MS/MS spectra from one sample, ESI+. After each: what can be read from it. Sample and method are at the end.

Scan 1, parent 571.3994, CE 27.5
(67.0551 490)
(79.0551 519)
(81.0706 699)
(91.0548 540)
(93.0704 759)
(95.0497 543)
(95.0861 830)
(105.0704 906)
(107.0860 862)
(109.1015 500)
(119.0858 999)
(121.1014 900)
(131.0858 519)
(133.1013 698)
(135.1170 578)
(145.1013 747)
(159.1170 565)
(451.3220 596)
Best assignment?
Fragment formulas: 119.0858 C9H11+, 105.0704 C8H9+. Composition C35H55O6+; not identified further.

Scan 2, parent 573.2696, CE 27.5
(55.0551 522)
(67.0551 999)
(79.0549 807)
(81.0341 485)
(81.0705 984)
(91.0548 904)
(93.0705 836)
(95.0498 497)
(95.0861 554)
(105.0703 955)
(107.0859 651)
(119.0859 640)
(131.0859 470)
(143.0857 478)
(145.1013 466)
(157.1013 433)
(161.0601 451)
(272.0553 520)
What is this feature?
Composition C31H41O10+; not identified further.

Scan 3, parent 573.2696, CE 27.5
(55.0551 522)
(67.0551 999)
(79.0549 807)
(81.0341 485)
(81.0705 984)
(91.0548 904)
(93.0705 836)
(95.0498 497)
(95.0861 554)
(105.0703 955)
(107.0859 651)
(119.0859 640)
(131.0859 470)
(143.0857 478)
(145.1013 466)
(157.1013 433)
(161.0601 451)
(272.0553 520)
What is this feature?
Assigned ions: 105.0703 C8H9+, 81.0705 C6H9+, 67.0551 C5H7+. Composition C31H41O10+; not identified further.

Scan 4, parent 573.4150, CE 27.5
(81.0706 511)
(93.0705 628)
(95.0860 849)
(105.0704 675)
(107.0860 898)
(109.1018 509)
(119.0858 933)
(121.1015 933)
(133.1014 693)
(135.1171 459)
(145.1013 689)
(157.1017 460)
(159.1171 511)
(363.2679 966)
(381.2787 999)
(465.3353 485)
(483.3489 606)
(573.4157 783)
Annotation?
Composition C35H57O6+; not identified further.

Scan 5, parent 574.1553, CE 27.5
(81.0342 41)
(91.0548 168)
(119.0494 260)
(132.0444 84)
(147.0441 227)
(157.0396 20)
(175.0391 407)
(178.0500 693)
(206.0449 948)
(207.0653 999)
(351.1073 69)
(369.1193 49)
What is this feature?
Fragment formulas: 207.0653 C11H11O4+, 206.0449 C10H8NO4+, 178.0500 C9H8NO3+, 175.0391 C10H7O3+. Ion formula probably C27H28NO13+.

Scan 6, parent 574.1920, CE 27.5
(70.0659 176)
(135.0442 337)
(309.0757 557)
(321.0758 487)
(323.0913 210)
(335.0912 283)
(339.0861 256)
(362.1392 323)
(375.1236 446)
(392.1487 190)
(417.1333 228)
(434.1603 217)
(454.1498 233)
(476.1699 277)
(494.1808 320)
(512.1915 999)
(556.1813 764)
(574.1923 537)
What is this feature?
Main product ions: 556.1813 C28H30NO11+, 512.1915 C27H30NO9+, 375.1236 C23H19O5+, 321.0758 C19H13O5+, 309.0757 C18H13O5+, 135.0442 C8H7O2+. Precursor ion composition C28H32NO12+; no structure assigned.

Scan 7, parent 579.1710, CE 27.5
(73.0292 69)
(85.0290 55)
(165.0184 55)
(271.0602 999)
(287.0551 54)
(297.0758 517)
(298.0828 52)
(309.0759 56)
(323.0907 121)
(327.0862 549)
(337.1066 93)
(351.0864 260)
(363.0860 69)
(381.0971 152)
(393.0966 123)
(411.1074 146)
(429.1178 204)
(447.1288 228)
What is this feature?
Fragments: 327.0862 C18H15O6+, 297.0758 C17H13O5+, 271.0602 C15H11O5+. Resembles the [M+H]+ spectrum of Isovitexin 2''-O-arabinoside (O=c1cc(-c2ccc(O)cc2)oc2cc(O)c(C3OC(CO)C(O)C(O)C3OC3OCC(O)C(O)C3O)c(O)c12, m/z 565.1552); the precursor differs by +CH2. Likely C27H30O14, observed as [M+H]+. Reads as one more CH2 (methylated form or homolog). Treat the relationship as a lead only.

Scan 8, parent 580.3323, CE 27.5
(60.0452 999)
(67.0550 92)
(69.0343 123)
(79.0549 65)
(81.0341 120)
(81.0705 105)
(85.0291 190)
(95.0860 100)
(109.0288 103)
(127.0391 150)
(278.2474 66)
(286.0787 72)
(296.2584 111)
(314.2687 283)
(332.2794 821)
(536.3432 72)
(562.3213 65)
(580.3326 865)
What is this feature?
Assigned ions: 332.2794 C18H38NO4+, 314.2687 C18H36NO3+, 127.0391 C6H7O3+, 85.0291 C4H5O2+, 69.0343 C4H5O+, 60.0452 C2H6NO+. Ion C27H50NO12+, likely [M+H]+ of C27H49NO12; structure open.

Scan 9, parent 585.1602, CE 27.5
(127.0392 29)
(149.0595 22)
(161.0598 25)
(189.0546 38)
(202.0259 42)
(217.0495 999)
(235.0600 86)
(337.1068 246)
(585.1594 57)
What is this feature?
Peaks explained: 337.1068 C20H17O5+, 235.0600 C12H11O5+, 217.0495 C12H9O4+. Ion C29H29O13+, likely [M+H]+ of C29H28O13; structure open.

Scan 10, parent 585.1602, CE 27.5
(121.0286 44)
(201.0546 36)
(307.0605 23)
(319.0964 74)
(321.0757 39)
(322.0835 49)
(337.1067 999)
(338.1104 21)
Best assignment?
Main product ions: 337.1067 C20H17O5+, 319.0964 C20H15O4+, 121.0286 C7H5O2+. Ion C29H29O13+, likely [M+H]+ of C29H28O13; structure open.

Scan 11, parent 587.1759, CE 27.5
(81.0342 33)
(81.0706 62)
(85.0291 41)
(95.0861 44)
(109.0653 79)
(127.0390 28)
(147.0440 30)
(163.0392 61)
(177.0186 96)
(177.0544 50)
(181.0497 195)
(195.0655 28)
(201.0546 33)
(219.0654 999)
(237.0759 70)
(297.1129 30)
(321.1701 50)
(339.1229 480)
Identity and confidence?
Fragment formulas: 339.1229 C20H19O5+, 219.0654 C12H11O4+. Ion C29H31O13+, likely [M+H]+ of C29H30O13; structure open.

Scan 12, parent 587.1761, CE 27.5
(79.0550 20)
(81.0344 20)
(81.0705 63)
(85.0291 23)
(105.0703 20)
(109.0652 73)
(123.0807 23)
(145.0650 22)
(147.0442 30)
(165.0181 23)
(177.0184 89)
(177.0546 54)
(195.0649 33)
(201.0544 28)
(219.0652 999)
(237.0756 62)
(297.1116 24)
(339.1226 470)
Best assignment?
Fragment formulas: 339.1226 C20H19O5+, 219.0652 C12H11O4+, 177.0184 C9H5O4+, 109.0652 C7H9O+. Ion C29H31O13+, likely [M+H]+ of C29H30O13; structure open.

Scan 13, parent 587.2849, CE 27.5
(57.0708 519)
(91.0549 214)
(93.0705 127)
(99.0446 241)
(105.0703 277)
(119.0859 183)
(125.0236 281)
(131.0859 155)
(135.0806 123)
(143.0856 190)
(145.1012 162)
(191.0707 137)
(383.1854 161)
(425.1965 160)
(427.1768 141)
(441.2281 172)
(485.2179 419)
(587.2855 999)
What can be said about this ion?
Fragment formulas: 485.2179 C27H33O8+, 125.0236 C6H5O3+, 105.0703 C8H9+, 57.0708 C4H9+. Composition C32H43O10+; not identified further.

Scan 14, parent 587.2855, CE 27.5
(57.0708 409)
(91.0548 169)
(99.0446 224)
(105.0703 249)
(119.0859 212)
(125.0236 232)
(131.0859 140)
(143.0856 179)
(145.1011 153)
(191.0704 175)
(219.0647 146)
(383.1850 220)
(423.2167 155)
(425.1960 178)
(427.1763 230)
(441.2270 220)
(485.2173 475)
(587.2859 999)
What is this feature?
Main product ions: 485.2173 C27H33O8+, 125.0236 C6H5O3+, 105.0703 C8H9+, 57.0708 C4H9+. Composition C32H43O10+; not identified further.

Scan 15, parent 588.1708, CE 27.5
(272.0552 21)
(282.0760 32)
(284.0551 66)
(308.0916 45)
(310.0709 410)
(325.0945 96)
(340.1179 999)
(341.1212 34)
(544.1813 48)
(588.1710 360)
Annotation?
Fragments: 544.1813 C27H30NO11+, 340.1179 C19H18NO5+, 310.0709 C17H12NO5+, 284.0551 C15H10NO5+. Ion formula probably C28H30NO13+.

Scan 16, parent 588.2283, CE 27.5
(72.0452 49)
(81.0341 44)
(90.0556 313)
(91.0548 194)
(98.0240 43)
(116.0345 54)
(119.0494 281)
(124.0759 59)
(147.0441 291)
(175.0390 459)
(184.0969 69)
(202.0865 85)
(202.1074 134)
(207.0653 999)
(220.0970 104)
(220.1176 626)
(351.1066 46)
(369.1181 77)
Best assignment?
Peaks explained: 220.1176 C9H18NO5+, 207.0653 C11H11O4+, 175.0390 C10H7O3+, 90.0556 C3H8NO2+. Ion C26H38NO14+, likely [M+H]+ of C26H37NO14; structure open.

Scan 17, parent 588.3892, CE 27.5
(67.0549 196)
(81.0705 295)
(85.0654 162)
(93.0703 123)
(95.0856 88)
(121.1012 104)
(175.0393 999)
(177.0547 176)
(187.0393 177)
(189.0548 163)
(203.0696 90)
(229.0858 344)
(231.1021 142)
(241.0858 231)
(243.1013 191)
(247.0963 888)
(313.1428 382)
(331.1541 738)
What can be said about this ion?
Peaks explained: 247.0963 C14H15O4+, 175.0393 C10H7O3+. Ion C34H54NO7+, likely [M+NH4]+ of C34H50O7; structure open.

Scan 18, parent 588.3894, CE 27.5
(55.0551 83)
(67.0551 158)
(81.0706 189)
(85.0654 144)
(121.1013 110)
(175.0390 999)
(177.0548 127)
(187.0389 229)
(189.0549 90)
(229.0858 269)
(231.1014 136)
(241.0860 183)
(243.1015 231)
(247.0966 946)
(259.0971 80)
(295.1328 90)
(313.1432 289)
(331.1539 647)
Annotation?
Fragment formulas: 331.1539 C19H23O5+, 247.0966 C14H15O4+, 175.0390 C10H7O3+. Ion C34H54NO7+, likely [M+NH4]+ of C34H50O7; structure open.

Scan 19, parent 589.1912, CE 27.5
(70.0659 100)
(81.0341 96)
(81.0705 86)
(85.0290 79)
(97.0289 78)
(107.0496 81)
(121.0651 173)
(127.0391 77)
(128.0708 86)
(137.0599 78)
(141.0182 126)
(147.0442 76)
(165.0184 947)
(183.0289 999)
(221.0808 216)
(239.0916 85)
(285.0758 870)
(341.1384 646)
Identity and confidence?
Fragments: 285.0758 C16H13O5+, 183.0289 C8H7O5+, 165.0184 C8H5O4+. Ion C29H33O13+, likely [M+H]+ of C29H32O13; structure open. Likely class: Flavonoids.
Candidates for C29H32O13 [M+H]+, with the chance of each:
  CC(C)=CCc1c(OC2OC(COC(=O)CC(=O)O)C(O)C(O)C2O)cc(O)c2c1OC(c1ccc(O)cc1)CC2=O 0.20
  not listed 0.80

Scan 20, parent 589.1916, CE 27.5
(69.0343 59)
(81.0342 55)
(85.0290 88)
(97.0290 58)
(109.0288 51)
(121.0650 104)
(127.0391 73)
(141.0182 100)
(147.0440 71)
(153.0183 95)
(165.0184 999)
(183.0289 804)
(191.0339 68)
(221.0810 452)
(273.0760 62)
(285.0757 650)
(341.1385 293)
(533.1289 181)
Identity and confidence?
Peaks explained: 285.0757 C16H13O5+, 221.0810 C12H13O4+, 183.0289 C8H7O5+, 165.0184 C8H5O4+. Composition C29H33O13+; not identified further. Likely class: Flavonoids.

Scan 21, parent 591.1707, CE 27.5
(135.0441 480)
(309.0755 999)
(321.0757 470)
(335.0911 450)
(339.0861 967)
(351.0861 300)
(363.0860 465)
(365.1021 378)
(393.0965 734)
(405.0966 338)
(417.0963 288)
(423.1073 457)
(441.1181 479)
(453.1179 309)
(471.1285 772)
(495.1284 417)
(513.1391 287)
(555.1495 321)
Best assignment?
Fragment formulas: 339.0861 C19H15O6+, 309.0755 C18H13O5+. Ion C28H31O14+, likely [M+H]+ of C28H30O14; structure open. Likely class: Flavonoids.

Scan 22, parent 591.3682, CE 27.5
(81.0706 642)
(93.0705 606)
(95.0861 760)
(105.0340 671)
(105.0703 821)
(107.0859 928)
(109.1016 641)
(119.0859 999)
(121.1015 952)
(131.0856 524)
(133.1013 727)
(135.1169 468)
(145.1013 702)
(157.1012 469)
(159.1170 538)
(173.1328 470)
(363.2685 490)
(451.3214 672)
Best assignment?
Main product ions: 121.1015 C9H13+, 119.0859 C9H11+. Ion formula probably C37H51O6+.

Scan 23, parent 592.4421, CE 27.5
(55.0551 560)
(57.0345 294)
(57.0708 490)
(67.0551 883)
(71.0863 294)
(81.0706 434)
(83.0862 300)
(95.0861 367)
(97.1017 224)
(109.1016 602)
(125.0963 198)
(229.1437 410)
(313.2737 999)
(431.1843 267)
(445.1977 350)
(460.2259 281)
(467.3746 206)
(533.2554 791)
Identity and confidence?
Main product ions: 313.2737 C19H37O3+, 109.1016 C8H13+, 81.0706 C6H9+, 67.0551 C5H7+, 57.0708 C4H9+, 55.0551 C4H7+. Ion C31H62NO9+, likely [M+NH4]+ of C31H58O9; structure open.

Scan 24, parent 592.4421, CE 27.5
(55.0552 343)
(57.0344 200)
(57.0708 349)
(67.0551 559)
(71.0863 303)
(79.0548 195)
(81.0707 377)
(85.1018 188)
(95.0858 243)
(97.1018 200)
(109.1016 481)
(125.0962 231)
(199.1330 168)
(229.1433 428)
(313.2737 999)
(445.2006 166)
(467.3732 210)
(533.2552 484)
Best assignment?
Main product ions: 313.2737 C19H37O3+, 109.1016 C8H13+, 67.0551 C5H7+. Ion C31H62NO9+, likely [M+NH4]+ of C31H58O9; structure open.

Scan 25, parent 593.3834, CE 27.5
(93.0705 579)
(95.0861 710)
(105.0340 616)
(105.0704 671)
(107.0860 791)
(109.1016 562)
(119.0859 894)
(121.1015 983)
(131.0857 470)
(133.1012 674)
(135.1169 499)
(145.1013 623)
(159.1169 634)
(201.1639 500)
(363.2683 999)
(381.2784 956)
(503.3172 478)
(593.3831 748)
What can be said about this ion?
Fragment formulas: 381.2784 C26H37O2+, 363.2683 C26H35O+, 121.1015 C9H13+, 119.0859 C9H11+, 107.0860 C8H11+, 95.0861 C7H11+. Composition C37H53O6+; not identified further.

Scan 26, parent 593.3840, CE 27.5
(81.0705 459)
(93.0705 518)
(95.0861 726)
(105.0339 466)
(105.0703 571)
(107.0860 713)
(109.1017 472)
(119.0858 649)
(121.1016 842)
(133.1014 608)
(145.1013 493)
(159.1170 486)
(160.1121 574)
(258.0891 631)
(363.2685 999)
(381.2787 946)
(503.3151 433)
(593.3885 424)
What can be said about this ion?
Composition C37H53O6+; not identified further.

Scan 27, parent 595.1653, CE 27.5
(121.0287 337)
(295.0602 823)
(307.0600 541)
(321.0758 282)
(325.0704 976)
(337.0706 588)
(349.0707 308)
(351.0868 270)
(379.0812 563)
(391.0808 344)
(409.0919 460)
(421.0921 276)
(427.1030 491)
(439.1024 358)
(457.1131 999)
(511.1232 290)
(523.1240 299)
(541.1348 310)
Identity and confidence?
Fragment formulas: 457.1131 C23H21O10+, 427.1030 C22H19O9+, 337.0706 C19H13O6+, 325.0704 C18H13O6+, 307.0600 C18H11O5+, 295.0602 C17H11O5+. [M+H]+, C27H30O15, c1c(-c2ccc(O)cc2)oc2c(C3OC(CO)C(O)C(O)C3O)c(O)c(C3OC(CO)C(O)C(O)C3O)c(O)c2c1=O, Vicenin 2 [level 2]. Class: Flavonoids.

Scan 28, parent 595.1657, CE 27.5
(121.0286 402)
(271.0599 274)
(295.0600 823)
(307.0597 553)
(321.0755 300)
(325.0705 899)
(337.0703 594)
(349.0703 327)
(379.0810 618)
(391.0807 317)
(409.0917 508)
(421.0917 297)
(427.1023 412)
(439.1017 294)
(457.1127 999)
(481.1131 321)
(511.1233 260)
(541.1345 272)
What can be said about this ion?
Putatively Vicenin 2 (C27H30O15, [M+H]+): C1(c2c(O)c(C3OC(CO)C(O)C(O)C3O)c(O)c3c(=O)cc(-c4ccc(O)cc4)oc23)OC(CO)C(O)C(O)C1O Ambiguous: 5,7-dihydroxy-3-(4-hydroxyphenyl)-6,8-bis[3,4,5-trihydroxy-6-(hydroxymethyl)oxan-2-yl]chromen-4-one (O=c1c(-c2ccc(O)cc2)coc2c(C3OC(CO)C(O)C(O)C3O)c(O)c(C3OC(CO)C(O)C(O)C3O)c(O)c12) fits too.

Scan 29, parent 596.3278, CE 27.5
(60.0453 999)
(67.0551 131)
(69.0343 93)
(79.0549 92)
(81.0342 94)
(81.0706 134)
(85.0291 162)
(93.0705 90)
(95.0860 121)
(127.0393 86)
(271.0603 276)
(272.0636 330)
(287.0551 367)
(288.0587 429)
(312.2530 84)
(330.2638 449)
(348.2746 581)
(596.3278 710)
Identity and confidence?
Fragments: 348.2746 C18H38NO5+, 330.2638 C18H36NO4+, 287.0551 C15H11O6+, 60.0453 C2H6NO+. Ion C27H50NO13+, likely [M+H]+ of C27H49NO13; structure open.

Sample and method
Species named by the depositors: Citrus trifoliata
MS platform: Q Exactive
Dataset: Reference metabolome of Citrus trifoliata, several tissues, redundant spectra removed
